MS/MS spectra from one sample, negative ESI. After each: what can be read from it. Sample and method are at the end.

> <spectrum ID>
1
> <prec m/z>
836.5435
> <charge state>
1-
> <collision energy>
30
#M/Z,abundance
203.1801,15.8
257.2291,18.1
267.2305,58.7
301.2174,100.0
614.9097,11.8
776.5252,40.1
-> C46H79NO10P-; most likely C45H78NO8P as [M+HCOO]-. No structure assigned. Class: Glycerophospholipids. (p = 0.99). Elutes at 8.9 min.
Peak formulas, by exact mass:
- 776.5252 C44H75NO8P- (C2H4O2 lost)
- 301.2174 C20H29O2-
- 203.1801 C15H23-

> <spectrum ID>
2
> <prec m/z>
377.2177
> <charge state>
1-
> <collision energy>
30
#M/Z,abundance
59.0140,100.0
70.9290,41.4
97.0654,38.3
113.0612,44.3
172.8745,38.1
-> Composition C18H33O8-; not identified further. (p = 0.92). Elutes at 9.0 min.
Peak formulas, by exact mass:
- 113.0612 C6H9O2-
- 97.0654 C6H9O-
- 59.0140 C2H3O2-

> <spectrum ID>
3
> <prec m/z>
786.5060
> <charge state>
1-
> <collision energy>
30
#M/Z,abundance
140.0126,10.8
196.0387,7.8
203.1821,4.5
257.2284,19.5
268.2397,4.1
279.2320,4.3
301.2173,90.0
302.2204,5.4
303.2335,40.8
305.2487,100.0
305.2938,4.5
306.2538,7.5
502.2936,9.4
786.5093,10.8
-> Fragments are those of a phosphatidylethanolamine. Mass fits PE 40:8, C45H74NO8P, as [M-H]-. Elutes at 9.0 min.
Peak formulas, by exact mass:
- 786.5093 precursor
- 502.2936 C25H45NO7P-
- 305.2487 C20H33O2-
- 303.2335 C20H31O2-
- 301.2173 C20H29O2-
- 279.2320 C18H31O2-
- 257.2284 C19H29-
- 196.0387 C5H11NO5P-
- 140.0126 C2H7NO4P-

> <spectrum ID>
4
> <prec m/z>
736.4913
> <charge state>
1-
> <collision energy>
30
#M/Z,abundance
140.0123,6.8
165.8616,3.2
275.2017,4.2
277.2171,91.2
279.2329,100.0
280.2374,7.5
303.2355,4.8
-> Head-group and chain ions give phosphatidylethanolamine: PE 18:2_18:3, C41H72NO8P, [M-H]-. Elutes at 9.1 min.
Peak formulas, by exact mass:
- 279.2329 C18H31O2-
- 277.2171 C18H29O2-
- 275.2017 C18H27O2-
- 140.0123 C2H7NO4P-

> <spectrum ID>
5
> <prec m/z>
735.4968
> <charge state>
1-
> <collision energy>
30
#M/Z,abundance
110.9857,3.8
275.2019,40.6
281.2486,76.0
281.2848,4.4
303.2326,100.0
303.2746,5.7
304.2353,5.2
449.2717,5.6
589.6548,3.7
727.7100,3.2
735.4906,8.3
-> C42H72O8P-; most likely C42H73O8P as [M-H]-. No structure assigned. Class: Glycerophospholipids. (p = 0.98). Elutes at 9.3 min.
Chance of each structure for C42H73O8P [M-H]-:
- CCC=CCC=CCC=CCC=CCCCCCCC(=O)OC(COC(=O)CCCCCCCC=CCCCCCCCC)COP(=O)(O)OC (47%)
- CCC=CCC=CCC=CCC=CCCCCC(=O)OC(COC(=O)CCCCCCCCCC=CCCCCCCCC)COP(=O)(O)OC (3%)
- not listed (50%)
Peak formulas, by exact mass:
- 735.4906 precursor
- 303.2326 C20H31O2-
- 281.2848 C19H37O-
- 281.2486 C18H33O2-
- 275.2019 C18H27O2-

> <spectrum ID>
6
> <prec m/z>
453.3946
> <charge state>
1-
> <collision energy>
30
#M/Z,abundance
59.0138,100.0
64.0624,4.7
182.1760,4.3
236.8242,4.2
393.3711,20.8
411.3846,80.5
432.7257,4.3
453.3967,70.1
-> Composition C28H53O4-; not identified further. Class: Fatty Acyls. (p = 1.00). Elutes at 9.3 min.
Peak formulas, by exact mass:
- 453.3967 precursor
- 411.3846 C26H51O3- (C2H2O lost)
- 59.0138 C2H3O2-

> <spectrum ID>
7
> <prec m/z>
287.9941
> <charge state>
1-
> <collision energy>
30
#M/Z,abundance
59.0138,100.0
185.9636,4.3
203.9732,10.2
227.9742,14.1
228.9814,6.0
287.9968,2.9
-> The ion is best explained as C6H11NO8PS-. Elutes at 9.4 min.
Peak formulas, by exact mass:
- 287.9968 precursor
- 227.9742 C4H7NO6PS- (C2H4O2 lost)
- 203.9732 C2H7NO6PS- (C4H4O2 lost)
- 185.9636 C2H5NO5PS-
- 59.0138 C2H3O2-

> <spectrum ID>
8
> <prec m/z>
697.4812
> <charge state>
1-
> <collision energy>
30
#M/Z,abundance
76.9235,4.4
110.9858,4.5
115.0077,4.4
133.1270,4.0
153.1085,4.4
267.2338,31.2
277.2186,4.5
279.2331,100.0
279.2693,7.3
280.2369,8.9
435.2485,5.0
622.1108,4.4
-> C39H70O8P-; most likely C39H71O8P as [M-H]-. No structure assigned. Class: Glycerophospholipids. (p = 0.98). Elutes at 9.5 min.
Chance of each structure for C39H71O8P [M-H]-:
- CCCCCC=CCC=CCCCCCCCC(=O)OC(COC(=O)CCCCCCCC=CCCCCCCC)COP(=O)(O)OC (44%)
- CCC=CCC=CCC=CCCCCCCCCCC(=O)OC(COC(=O)CCCCCCCCCCCCCC)COP(=O)(O)OC (7%)
- CCCCC=CCC=CCCCCCCCC(=O)OC(COC(=O)CCCCCCCC=CCCCCCCCC)COP(=O)(O)OC (4%)
- not listed (45%)
Peak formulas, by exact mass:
- 279.2693 C19H35O-
- 279.2331 C18H31O2-
- 267.2338 C17H31O2-
- 110.9858 CH4O4P-

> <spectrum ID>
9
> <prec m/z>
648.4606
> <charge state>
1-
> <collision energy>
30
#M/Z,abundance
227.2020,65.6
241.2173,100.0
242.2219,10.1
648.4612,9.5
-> C34H67NO8P-; most likely C34H68NO8P as [M-H]-. No structure assigned. Class: Glycerophospholipids. (p = 0.99). Elutes at 9.6 min.
Peak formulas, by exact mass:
- 648.4612 precursor
- 241.2173 C15H29O2-
- 227.2020 C14H27O2-

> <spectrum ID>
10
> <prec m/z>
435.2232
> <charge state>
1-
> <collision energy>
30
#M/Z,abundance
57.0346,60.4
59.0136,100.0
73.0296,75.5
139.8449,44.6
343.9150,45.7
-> Composition C20H35O10-; not identified further. (p = 0.97). Elutes at 9.7 min.
Peak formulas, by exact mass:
- 73.0296 C3H5O2-
- 59.0136 C2H3O2-
- 57.0346 C3H5O-

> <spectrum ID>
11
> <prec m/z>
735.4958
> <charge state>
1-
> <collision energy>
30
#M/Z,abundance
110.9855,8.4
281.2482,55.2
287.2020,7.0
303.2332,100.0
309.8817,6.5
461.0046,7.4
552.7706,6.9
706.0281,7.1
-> C42H72O8P-; most likely C42H73O8P as [M-H]-. No structure assigned. Class: Glycerophospholipids. (p = 0.97). Elutes at 9.8 min.
Chance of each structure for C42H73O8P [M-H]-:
- CCC=CCC=CCC=CCC=CCCCCCCC(=O)OC(COC(=O)CCCCCCCC=CCCCCCCCC)COP(=O)(O)OC (47%)
- CCC=CCC=CCC=CCC=CCCCCC(=O)OC(COC(=O)CCCCCCCCCC=CCCCCCCCC)COP(=O)(O)OC (3%)
- not listed (50%)
Peak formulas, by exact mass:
- 303.2332 C20H31O2-
- 287.2020 C19H27O2-
- 281.2482 C18H33O2-
- 110.9855 CH4O4P-

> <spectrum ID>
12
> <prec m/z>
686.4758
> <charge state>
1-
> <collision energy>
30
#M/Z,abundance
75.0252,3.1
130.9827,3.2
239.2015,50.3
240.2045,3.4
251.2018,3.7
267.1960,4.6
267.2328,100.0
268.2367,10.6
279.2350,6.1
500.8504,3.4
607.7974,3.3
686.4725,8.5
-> C37H69NO8P-; most likely C37H70NO8P as [M-H]-. No structure assigned. Class: Glycerophospholipids. (p = 0.98). Elutes at 10.0 min.
Peak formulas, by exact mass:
- 686.4725 precursor
- 267.2328 C17H31O2-
- 267.1960 C16H27O3-
- 239.2015 C15H27O2-

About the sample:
Source: Caenorhabditis elegans
Mass spectrometer: Thermo Orbitrap ID-X Tribrid
Medium: NGM plates with OP50, 51 mM NaCl
Method: negative mode lipidomics, C18
Material: whole worms (day 1 adults)
Genotype: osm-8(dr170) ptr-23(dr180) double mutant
Time: day 1 adult
Sample: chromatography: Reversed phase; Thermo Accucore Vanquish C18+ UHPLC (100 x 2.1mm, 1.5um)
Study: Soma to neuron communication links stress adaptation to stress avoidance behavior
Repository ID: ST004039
